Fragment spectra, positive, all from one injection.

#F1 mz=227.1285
MAJOR	227.1281 [precursor], 163.1120 [C11H15O+ (CH2O2 + H2O lost)], 135.1169 [C10H15+ (C2H4O4 lost)], 145.1014 [C11H13+ (CH6O4 lost)], 95.0856 [C7H11+], 93.0700, 107.0856 [C8H11+], 181.1225, 164.1153
MINOR	121.1013, 119.0857 [C9H11+], 79.0545, 81.0701, 136.1203, 109.1013, 83.0858, 107.0493, 117.0699 [C9H9+], 146.1046, 121.0649 [C8H9O+], 125.0599, 95.0492, 133.1014 [C10H13+ (C2H6O4 lost)], 105.0699 [C8H9+], 182.1261, 99.0442 [C5H7O2+], 97.0286, 209.1173, 91.0543, 97.0649, 127.1118, 139.0757, 96.0888, 108.0890, 83.0494, 135.0812
What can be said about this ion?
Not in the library, but it fragments like Piliformic-acid (CCCCCC=C(C(=O)O)C(C)C(=O)O) offset by +12.0000 = +C. Likely C12H18O4, observed as [M+H]+. Treat the relationship as a lead only. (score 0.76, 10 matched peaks). Retention 201 s.

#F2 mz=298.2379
MAJOR	298.2374 [precursor], 280.2269 [C17H30NO2+ (H2O lost)]
MINOR	281.2304, 262.2166 [C17H28NO+ (2 H2O lost)], 150.1279 [C10H16N+], 86.0966 [C5H12N+], 224.1647 [C13H22NO2+ (C4H10O lost)], 152.1437 [C10H18N+], 94.0653 [C6H8N+], 82.0653 [C5H8N+], 88.1122 [C5H14N+], 138.1280 [C9H16N+], 80.0497 [C5H6N+], 133.1013 [C10H13+], 192.1387, 81.0702 [C6H9+], 126.1277 [C8H16N+], 93.0700 [C7H9+], 105.0700 [C8H9+], 95.0857 [C7H11+], 175.1115, 206.1550, 91.0543, 147.1170, 210.1493, 263.2199, 149.0959, 151.1113, 121.1009, 193.1220, 95.0489, 119.0852, 107.0851, 195.0990, 83.0852, 79.0541
Identity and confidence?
Ion C17H32NO3+, likely [M+H]+ of C17H31NO3; structure open. Retention 197 s.

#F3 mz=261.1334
MAJOR	133.1014 [C10H13+], 90.9767, 151.1120 [C10H15O+], 109.1013 [C8H13+], 215.1314, 107.0868, 169.1246, 81.0706 [C6H9+], 93.0705 [C7H9+]
MINOR	105.0707 [C8H9+], 179.1085, 84.9605, 91.0549 [C7H7+], 261.1335 [precursor], 147.1186, 113.0610, 258.0317, 161.0986, 119.0870, 215.1125, 205.1259, 220.9378, 167.8493, 257.0317, 99.0457
Identity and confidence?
Composition C12H21O6+; not identified further. Another ion of the same compound would help confirm this. Retention 197 s.

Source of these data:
Organism: Zea mays
MS platform: Q-Exactive
Study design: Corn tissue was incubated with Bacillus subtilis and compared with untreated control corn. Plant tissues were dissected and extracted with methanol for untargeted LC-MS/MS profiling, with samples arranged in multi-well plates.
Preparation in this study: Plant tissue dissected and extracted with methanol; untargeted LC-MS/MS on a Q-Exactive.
Extract: methanol
Material: corn plant tissue
Treatment: untreated control
Title: Corn-Bacillus Interaction V
Repository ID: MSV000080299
